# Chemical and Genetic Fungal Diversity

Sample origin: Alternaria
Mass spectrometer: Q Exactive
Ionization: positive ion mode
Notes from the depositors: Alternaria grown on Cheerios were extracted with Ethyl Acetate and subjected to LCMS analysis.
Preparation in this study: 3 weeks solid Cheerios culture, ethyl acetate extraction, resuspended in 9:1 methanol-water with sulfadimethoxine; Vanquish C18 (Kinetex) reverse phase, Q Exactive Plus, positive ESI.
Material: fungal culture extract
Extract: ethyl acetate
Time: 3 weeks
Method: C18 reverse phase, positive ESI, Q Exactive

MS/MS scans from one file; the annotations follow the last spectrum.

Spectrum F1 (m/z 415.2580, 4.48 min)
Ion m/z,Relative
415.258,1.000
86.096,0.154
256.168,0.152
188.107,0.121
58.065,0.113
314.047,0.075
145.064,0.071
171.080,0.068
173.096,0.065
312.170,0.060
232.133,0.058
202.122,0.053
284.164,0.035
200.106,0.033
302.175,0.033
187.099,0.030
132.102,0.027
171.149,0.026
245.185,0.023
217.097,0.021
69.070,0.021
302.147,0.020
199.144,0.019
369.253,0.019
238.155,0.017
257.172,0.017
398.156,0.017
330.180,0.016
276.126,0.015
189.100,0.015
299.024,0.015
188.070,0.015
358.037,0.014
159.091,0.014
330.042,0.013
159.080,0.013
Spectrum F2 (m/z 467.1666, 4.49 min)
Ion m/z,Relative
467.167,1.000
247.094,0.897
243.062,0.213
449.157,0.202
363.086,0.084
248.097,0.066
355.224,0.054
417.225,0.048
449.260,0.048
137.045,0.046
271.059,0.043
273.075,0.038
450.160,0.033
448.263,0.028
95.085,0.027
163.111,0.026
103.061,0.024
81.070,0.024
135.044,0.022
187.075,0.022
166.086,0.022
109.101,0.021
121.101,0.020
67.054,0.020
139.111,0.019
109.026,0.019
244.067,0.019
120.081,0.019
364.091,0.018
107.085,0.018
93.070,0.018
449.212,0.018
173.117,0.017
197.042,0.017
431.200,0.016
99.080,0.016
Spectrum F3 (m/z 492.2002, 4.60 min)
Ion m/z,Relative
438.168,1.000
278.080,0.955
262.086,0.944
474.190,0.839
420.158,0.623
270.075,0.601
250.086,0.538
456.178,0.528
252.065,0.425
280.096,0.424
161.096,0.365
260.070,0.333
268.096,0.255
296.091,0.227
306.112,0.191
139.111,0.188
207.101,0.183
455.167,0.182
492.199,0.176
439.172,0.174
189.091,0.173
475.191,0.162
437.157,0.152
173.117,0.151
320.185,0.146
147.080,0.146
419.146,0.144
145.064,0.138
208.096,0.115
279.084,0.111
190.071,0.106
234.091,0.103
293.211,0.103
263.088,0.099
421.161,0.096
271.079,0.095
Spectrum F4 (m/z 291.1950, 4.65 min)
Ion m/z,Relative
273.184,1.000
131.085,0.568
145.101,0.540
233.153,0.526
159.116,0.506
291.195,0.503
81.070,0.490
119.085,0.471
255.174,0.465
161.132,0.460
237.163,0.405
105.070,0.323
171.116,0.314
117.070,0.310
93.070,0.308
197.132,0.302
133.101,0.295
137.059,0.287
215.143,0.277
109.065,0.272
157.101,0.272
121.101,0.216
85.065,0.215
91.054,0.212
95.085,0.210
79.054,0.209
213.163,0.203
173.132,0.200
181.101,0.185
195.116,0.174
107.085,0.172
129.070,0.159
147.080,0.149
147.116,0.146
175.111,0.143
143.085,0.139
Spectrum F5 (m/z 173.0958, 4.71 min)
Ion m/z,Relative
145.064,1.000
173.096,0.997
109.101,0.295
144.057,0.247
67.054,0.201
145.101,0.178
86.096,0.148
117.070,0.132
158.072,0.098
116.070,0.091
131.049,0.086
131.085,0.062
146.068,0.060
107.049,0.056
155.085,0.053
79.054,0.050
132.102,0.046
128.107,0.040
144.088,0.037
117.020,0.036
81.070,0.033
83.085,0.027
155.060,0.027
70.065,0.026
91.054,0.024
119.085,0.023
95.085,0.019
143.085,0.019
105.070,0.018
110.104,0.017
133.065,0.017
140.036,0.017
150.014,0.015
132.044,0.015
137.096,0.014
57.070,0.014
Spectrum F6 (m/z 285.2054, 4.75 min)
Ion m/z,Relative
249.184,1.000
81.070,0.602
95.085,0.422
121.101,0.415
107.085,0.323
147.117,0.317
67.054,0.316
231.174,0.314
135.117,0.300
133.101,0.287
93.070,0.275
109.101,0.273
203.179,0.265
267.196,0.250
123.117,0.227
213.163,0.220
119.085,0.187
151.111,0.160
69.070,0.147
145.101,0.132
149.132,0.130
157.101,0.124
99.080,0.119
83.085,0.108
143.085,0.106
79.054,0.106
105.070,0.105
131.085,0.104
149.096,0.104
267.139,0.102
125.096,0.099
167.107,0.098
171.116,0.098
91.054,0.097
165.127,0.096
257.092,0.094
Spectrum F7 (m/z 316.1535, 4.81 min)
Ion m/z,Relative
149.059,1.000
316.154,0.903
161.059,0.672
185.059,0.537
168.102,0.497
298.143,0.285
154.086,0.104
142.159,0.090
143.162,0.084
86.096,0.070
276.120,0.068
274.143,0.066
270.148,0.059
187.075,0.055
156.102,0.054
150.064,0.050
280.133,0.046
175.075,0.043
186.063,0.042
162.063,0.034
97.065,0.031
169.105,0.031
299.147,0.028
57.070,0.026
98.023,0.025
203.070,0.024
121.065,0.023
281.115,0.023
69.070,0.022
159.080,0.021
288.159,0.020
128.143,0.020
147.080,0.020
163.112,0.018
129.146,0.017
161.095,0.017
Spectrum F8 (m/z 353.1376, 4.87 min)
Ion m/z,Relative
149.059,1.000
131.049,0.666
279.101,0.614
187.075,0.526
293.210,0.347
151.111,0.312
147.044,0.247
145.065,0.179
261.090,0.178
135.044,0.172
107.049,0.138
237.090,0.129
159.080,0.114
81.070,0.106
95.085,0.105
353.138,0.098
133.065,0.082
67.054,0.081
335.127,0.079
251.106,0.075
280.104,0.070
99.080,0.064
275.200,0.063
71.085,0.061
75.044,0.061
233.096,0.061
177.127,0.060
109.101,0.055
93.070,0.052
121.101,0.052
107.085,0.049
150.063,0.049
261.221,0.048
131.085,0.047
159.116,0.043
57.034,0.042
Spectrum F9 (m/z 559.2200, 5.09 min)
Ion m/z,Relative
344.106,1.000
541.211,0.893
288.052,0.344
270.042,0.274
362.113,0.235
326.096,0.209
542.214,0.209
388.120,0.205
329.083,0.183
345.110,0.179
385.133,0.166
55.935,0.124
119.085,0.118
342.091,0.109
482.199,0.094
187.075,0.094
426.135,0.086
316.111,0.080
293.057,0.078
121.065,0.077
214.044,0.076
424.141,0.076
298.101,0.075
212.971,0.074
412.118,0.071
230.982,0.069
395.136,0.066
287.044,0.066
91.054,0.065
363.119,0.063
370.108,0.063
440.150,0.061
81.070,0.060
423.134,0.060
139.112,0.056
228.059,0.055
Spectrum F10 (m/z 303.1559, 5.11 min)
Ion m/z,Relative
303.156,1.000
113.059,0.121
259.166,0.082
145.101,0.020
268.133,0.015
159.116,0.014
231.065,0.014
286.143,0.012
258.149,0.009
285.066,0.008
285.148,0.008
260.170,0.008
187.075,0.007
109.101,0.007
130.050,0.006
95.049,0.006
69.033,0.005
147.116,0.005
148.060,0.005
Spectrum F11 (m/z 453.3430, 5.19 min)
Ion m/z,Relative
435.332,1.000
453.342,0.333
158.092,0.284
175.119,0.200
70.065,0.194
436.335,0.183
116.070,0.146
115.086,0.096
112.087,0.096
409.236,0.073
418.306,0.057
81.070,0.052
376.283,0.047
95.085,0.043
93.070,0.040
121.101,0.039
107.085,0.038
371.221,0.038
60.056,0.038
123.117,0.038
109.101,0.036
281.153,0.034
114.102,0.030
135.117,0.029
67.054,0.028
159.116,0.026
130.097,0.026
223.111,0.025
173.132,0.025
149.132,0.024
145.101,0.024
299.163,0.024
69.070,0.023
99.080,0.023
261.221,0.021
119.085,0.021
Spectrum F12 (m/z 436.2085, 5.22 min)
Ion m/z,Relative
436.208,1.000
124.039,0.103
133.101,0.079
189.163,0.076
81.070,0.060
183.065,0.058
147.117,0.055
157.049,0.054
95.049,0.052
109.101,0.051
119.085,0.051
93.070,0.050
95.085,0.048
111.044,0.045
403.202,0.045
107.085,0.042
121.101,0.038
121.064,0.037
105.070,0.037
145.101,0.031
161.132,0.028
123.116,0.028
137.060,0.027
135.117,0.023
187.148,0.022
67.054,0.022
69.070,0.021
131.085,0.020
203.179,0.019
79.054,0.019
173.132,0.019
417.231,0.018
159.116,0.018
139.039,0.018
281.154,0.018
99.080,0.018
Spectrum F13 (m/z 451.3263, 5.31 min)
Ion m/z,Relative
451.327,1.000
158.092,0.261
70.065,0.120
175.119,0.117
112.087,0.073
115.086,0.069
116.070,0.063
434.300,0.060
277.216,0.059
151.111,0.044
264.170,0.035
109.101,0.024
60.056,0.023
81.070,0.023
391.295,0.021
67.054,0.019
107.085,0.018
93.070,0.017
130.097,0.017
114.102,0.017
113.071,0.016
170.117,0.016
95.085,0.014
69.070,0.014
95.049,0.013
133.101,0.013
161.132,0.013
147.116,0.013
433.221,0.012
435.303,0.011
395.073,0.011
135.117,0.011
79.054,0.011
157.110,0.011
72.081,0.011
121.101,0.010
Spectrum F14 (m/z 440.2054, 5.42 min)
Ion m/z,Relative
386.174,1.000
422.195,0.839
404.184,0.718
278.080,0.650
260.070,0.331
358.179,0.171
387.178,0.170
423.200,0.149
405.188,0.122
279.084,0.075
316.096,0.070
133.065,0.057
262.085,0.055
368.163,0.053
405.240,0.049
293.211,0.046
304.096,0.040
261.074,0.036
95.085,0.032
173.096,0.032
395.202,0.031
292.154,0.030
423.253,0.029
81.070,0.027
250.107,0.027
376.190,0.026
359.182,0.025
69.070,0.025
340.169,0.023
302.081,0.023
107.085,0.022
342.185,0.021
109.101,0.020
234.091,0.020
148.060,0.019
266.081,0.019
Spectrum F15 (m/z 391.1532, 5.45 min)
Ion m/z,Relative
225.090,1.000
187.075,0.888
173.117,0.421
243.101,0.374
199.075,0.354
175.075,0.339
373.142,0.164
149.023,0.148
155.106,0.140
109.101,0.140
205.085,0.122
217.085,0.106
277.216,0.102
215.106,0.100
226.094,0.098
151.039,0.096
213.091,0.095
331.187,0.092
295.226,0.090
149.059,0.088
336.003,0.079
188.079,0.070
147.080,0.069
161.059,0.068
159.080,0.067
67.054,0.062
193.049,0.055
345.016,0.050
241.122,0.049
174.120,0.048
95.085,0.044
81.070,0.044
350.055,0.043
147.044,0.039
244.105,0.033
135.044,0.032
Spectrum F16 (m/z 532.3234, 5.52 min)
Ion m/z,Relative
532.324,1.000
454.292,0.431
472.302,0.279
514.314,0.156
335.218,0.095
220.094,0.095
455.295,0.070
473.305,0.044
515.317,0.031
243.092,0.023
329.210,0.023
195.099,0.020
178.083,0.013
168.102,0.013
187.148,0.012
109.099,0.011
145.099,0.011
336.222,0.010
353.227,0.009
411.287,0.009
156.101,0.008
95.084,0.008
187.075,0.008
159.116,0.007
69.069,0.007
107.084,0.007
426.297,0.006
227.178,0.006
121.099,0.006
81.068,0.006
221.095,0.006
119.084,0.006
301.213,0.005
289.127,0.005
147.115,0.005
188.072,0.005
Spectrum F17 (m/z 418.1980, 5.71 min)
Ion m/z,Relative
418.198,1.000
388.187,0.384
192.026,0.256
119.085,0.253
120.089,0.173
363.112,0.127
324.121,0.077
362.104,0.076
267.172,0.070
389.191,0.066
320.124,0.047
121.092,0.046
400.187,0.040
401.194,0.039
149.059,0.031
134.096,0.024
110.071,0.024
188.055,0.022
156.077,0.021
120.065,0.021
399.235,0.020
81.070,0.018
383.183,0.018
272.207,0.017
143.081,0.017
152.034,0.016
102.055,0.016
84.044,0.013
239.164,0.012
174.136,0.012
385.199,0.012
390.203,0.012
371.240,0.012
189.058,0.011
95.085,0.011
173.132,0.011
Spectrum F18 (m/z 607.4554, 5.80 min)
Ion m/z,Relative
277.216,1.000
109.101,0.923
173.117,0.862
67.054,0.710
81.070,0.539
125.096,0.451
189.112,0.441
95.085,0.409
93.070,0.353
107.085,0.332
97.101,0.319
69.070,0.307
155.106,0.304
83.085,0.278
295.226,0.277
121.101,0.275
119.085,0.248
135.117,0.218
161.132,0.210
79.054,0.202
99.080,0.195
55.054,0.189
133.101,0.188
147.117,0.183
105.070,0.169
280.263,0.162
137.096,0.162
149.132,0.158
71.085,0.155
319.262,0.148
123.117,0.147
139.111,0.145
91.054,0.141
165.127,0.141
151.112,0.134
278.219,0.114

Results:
F1 (415.2580): Ion C24H35N2O4+; neutral C24H34N2O4, RDBE 9; structure open.
Peak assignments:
  415.258 C24H35N2O4+ (precursor)
  369.253 C23H33N2O2+ (loss of CH2O2)
  302.175 C18H24NO3+
  284.164 C18H22NO2+
  256.168 C17H22NO+
  245.185 C12H25N2O3+
  238.155 C14H22O3+•
  232.133 C14H18NO2+
  217.097 C12H13N2O2+
  202.122 C13H16NO+
  200.106 C13H14NO+
  199.144 C10H19N2O2+
  188.107 C12H14NO+
  188.070 C11H10NO2+
  187.099 C12H13NO+•
  173.096 C12H13O+
  171.149 C9H19N2O+
  171.080 C12H11O+
  159.091 C10H11N2+
  159.080 C11H11O+
  145.064 C10H9O+
  132.102 C6H14NO2+
  86.096 C5H12N+
  69.070 C5H9+
  58.065 C3H8N+
F2 (467.1666): Likely formula C24H28O8 ([M+Na]+, ion C24H28NaO8+).
Peak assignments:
  467.167 C24H28NaO8+ (precursor)
  449.157 C24H26NaO7+ (loss of H2O)
  273.075 C15H13O5+
  271.059 C15H11O5+
  247.094 C12H16NaO4+
  243.062 C12H12NaO4+
F3 (492.2002): Composition C28H30NO7+; not identified further.
Peak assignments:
  492.199 C28H30NO7+ (precursor)
  474.190 C28H28NO6+ (loss of H2O)
  456.178 C28H26NO5+ (loss of 2 H2O)
  438.168 C28H24NO4+ (loss of 3 H2O)
  420.158 C28H22NO3+ (loss of H8O4)
  306.112 C19H16NO3+
  296.091 C17H14NO4+
  280.096 C17H14NO3+
  278.080 C17H12NO3+
  270.075 C15H12NO4+
  268.096 C16H14NO3+
  262.086 C17H12NO2+
  260.070 C17H10NO2+
  252.065 C15H10NO3+
  250.086 C16H12NO2+
  234.091 C16H12NO+
  208.096 C11H14NO3+
  207.101 C12H15O3+
  190.071 C7H12NO5+
  189.091 C12H13O2+
  173.117 C9H17O3+
  161.096 C11H13O+
  147.080 C10H11O+
  145.064 C10H9O+
  139.111 C9H15O+
F4 (291.1950): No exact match. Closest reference: parthenolide, C=C1C(=O)OC2C1CCC(C)=CCCC1(C)OC21 ([M+H]+ 249.1485), shifted by +42.0470 (+C3H6). 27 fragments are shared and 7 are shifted. Ion C18H27O3+, neutral C18H26O3. The link is tentative.
Peak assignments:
  291.195 C18H27O3+ (precursor)
  273.184 C18H25O2+ (loss of H2O)
  255.174 C18H23O+ (loss of 2 H2O)
  237.163 C18H21+ (loss of 3 H2O)
  233.153 C15H21O2+ (loss of C3H6O)
  215.143 C15H19O+ (loss of C3H8O2)
  213.163 C16H21+ (loss of C2H6O3)
  195.116 C15H15+ (loss of C3H12O3)
  175.111 C12H15O+
  173.132 C13H17+
  171.116 C13H15+
  161.132 C12H17+
  159.116 C12H15+
  157.101 C12H13+
  147.116 C11H15+
  147.080 C10H11O+
  145.101 C11H13+
  143.085 C11H11+
  137.059 C8H9O2+
  133.101 C10H13+
  131.085 C10H11+
  129.070 C10H9+
  119.085 C9H11+
  117.070 C9H9+
  109.065 C7H9O+
  107.085 C8H11+
  105.070 C8H9+
  95.085 C7H11+
  93.070 C7H9+
  91.054 C7H7+
  81.070 C6H9+
  79.054 C6H7+
F5 (173.0958): Level 4: C12H13O+.
Peak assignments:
  173.096 C12H13O+ (precursor)
  155.085 C12H11+ (loss of H2O)
  145.101 C11H13+ (loss of CO)
  145.064 C10H9O+ (loss of C2H4)
  144.057 C10H8O+•
  131.085 C10H11+ (loss of C2H2O)
  131.049 C9H7O+ (loss of C3H6)
  117.070 C9H9+ (loss of C3H4O)
  107.049 C7H7O+ (loss of C5H6)
  79.054 C6H7+ (loss of C6H6O)
  67.054 C5H7+
F6 (285.2054): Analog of Prostaglandin D1 Alcohol (CCCCCC(O)C=CC1C(=O)CC(O)C1CCCCCCCO); mass difference -56.0626, -C4H8. (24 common, 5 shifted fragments) So [M+H]+ of C16H28O4. The formula is firmer than the structure.
Peak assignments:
  249.184 C16H25O2+ (loss of 2 H2O)
  231.174 C16H23O+ (loss of 3 H2O)
  213.163 C16H21+ (loss of H8O4)
  171.116 C13H15+
  167.107 C10H15O2+
  165.127 C11H17O+
  149.132 C11H17+
  147.117 C11H15+
  145.101 C11H13+
  143.085 C11H11+
  135.117 C10H15+
  133.101 C10H13+
  131.085 C10H11+
  123.117 C9H15+
  119.085 C9H11+
  109.101 C8H13+
  107.085 C8H11+
  105.070 C8H9+
  95.085 C7H11+
  93.070 C7H9+
  91.054 C7H7+
  81.070 C6H9+
  79.054 C6H7+
  67.054 C5H7+
F7 (316.1535): Likely formula C18H21NO4 ([M+H]+, ion C18H22NO4+).
Peak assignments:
  316.154 C18H22NO4+ (precursor)
  298.143 C18H20NO3+ (loss of H2O)
  280.133 C18H18NO2+ (loss of 2 H2O)
  274.143 C16H20NO3+ (loss of C2H2O)
  270.148 C17H20NO2+ (loss of CH2O2)
  187.075 C12H11O2+
  185.059 C12H9O2+
  175.075 C11H11O2+
  168.102 C9H14NO2+
  161.059 C10H9O2+
  156.102 C8H14NO2+
  154.086 C8H12NO2+
  149.059 C9H9O2+
  86.096 C5H12N+
F8 (353.1376): Composition C21H21O5+; not identified further.
Peak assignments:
  353.138 C21H21O5+ (precursor)
  335.127 C21H19O4+ (loss of H2O)
  279.101 C18H15O3+ (loss of C3H6O2)
  261.090 C18H13O2+ (loss of C3H8O3)
  251.106 C17H15O2+
  237.090 C16H13O2+
  233.096 C17H13O+
  187.075 C12H11O2+
  159.116 C12H15+
  159.080 C11H11O+
  151.111 C10H15O+
  149.059 C9H9O2+
  147.044 C9H7O2+
  145.065 C10H9O+
  135.044 C8H7O2+
  133.065 C9H9O+
  131.085 C10H11+
  131.049 C9H7O+
  109.101 C8H13+
  107.085 C8H11+
  107.049 C7H7O+
  99.080 C6H11O+
  95.085 C7H11+
  93.070 C7H9+
  81.070 C6H9+
  75.044 C3H7O2+
  71.085 C5H11+
  67.054 C5H7+
  57.034 C3H5O+
F9 (559.2200): Formula C28H27FN8O4 ([M+H]+), rings plus double bonds: 19. No structure assigned.
Peak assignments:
  541.211 C28H26FN8O3+ (loss of H2O)
  440.150 C25H19FN5O2+
  388.120 C21H15FN5O2+
  370.108 C21H13FN5O+
  329.083 C19H10FN4O+
  288.052 C12H7FN5O3+
  187.075 C12H11O2+
  139.112 C9H15O+
  121.065 C8H9O+
  119.085 C9H11+
  91.054 C7H7+
  81.070 C6H9+
F10 (303.1559): Likely formula C16H24O4 ([M+Na]+, ion C16H24NaO4+).
Peak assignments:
  303.156 C16H24NaO4+ (precursor)
  259.166 C15H24NaO2+ (loss of CO2)
  159.116 C12H15+
  147.116 C11H15+
  145.101 C11H13+
  113.059 C6H9O2+
  109.101 C8H13+
  95.049 C6H7O+
  69.033 C4H5O+
F11 (453.3430): Likely formula C24H44N4O4 ([M+H]+, ion C24H45N4O4+). Class: Carboxylic acids and derivatives.
Peak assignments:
  453.342 C24H45N4O4+ (precursor)
  435.332 C24H43N4O3+ (loss of H2O)
  418.306 C24H40N3O3+ (loss of H2O + NH3)
  376.283 C23H38NO3+ (loss of CH7N3O)
  175.119 C6H15N4O2+
  158.092 C6H12N3O2+
  116.070 C5H10NO2+
  115.086 C5H11N2O+
  112.087 C5H10N3+
  95.085 C7H11+
  81.070 C6H9+
  70.065 C4H8N+
F12 (436.2085): Composition C24H31NNaO5+; not identified further. Another ion of the same compound would help confirm this.
Peak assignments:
  436.208 C24H31NNaO5+ (precursor)
  281.154 C19H21O2+
  203.179 C15H23+
  189.163 C14H21+
  187.148 C14H19+
  183.065 C9H11O4+
  173.132 C13H17+
  161.132 C12H17+
  159.116 C12H15+
  157.049 C7H9O4+
  147.117 C11H15+
  145.101 C11H13+
  139.039 C7H7O3+
  137.060 C8H9O2+
  135.117 C10H15+
  133.101 C10H13+
  131.085 C10H11+
  124.039 C6H6NO2+
  123.116 C9H15+
  121.064 C8H9O+
  119.085 C9H11+
  111.044 C6H7O2+
  109.101 C8H13+
  107.085 C8H11+
  105.070 C8H9+
  99.080 C6H11O+
  95.085 C7H11+
  95.049 C6H7O+
  93.070 C7H9+
  81.070 C6H9+
  79.054 C6H7+
  69.070 C5H9+
  67.054 C5H7+
F13 (451.3263): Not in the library, but it fragments like FA 18:2 amide of arginine offset by +13.9793 = +O -H2. (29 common, 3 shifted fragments) Likely C24H42N4O4, observed as [M+H]+. Likely change: CH2 oxidized to a carbonyl. The link is tentative.
Peak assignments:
  451.327 C24H43N4O4+ (precursor)
  434.300 C24H40N3O4+ (loss of NH3)
  391.295 C23H39N2O3+ (loss of CH4N2O)
  175.119 C6H15N4O2+
  158.092 C6H12N3O2+
  147.116 C11H15+
  135.117 C10H15+
  133.101 C10H13+
  130.097 C5H12N3O+
  116.070 C5H10NO2+
  115.086 C5H11N2O+
  114.102 C5H12N3+
  113.071 C5H9N2O+
  112.087 C5H10N3+
  109.101 C8H13+
  107.085 C8H11+
  95.085 C7H11+
  95.049 C6H7O+
  93.070 C7H9+
  81.070 C6H9+
  79.054 C6H7+
  72.081 C4H10N+
  70.065 C4H8N+
  69.070 C5H9+
  67.054 C5H7+
F14 (440.2054): Likely formula C25H29NO6 ([M+H]+, ion C25H30NO6+).
Peak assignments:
  422.195 C25H28NO5+ (loss of H2O)
  404.184 C25H26NO4+ (loss of 2 H2O)
  386.174 C25H24NO3+ (loss of 3 H2O)
  368.163 C25H22NO2+ (loss of H8O4)
  358.179 C24H24NO2+ (loss of CH6O4)
  278.080 C17H12NO3+
  262.085 C17H12NO2+
  133.065 C9H9O+
F15 (391.1532): Ion formula probably C24H23O5+.
Peak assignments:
  373.142 C24H21O4+ (loss of H2O)
  243.101 C15H15O3+
  241.122 C16H17O2+
  225.090 C15H13O2+
  217.085 C13H13O3+
  215.106 C14H15O2+
  213.091 C14H13O2+
  205.085 C12H13O3+
  199.075 C13H11O2+
  193.049 C10H9O4+
  187.075 C12H11O2+
  175.075 C11H11O2+
  161.059 C10H9O2+
  159.080 C11H11O+
  155.106 C9H15O2+
  151.039 C8H7O3+
  149.059 C9H9O2+
  149.023 C8H5O3+
  147.080 C10H11O+
  109.101 C8H13+
  95.085 C7H11+
  81.070 C6H9+
  67.054 C5H7+
F16 (532.3234): Likely formula C28H47NO7 ([M+Na]+, ion C28H47NNaO7+).
Peak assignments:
  532.324 C28H47NNaO7+ (precursor)
  514.314 C28H45NNaO6+ (loss of H2O)
  472.302 C26H43NNaO5+ (loss of C2H4O2)
  454.292 C26H41NNaO4+ (loss of C2H6O3)
  335.218 C18H32NaO4+
  329.210 C21H29O3+
  220.094 C10H15NNaO3+
  195.099 C9H16NaO3+
F17 (418.1980): Composition C24H29NNaO4+; not identified further. Another ion of the same compound would help confirm this.
Peak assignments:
  418.198 C24H29NNaO4+ (precursor)
  401.194 C24H28NNaO3+•
  400.187 C24H27NNaO3+ (loss of H2O)
  388.187 C23H27NNaO3+ (loss of CH2O)
  320.124 C18H19NNaO3+ (loss of C6H10O)
  267.172 C17H24NaO+
  192.026 C7H7NNaO4+
  152.034 C7H6NO3+
  149.059 C9H9O2+
  134.096 C9H12N+
  120.065 C4H10NO3+
  119.085 C9H11+
  102.055 C4H8NO2+
  81.070 C6H9+
F18 (607.4554): Composition C36H63O7+; not identified further. Another ion of the same compound would help confirm this.
Peak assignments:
  319.262 C21H35O2+
  295.226 C18H31O3+
  277.216 C18H29O2+
  189.112 C9H17O4+
  173.117 C9H17O3+
  165.127 C11H17O+
  161.132 C12H17+
  155.106 C9H15O2+
  151.112 C10H15O+
  149.132 C11H17+
  147.117 C11H15+
  139.111 C9H15O+
  137.096 C9H13O+
  135.117 C10H15+
  133.101 C10H13+
  125.096 C8H13O+
  123.117 C9H15+
  119.085 C9H11+
  109.101 C8H13+
  107.085 C8H11+
  105.070 C8H9+
  99.080 C6H11O+
  97.101 C7H13+
  95.085 C7H11+
  93.070 C7H9+
  91.054 C7H7+
  83.085 C6H11+
  81.070 C6H9+
  79.054 C6H7+
  71.085 C5H11+
  69.070 C5H9+
  67.054 C5H7+
  55.054 C4H7+
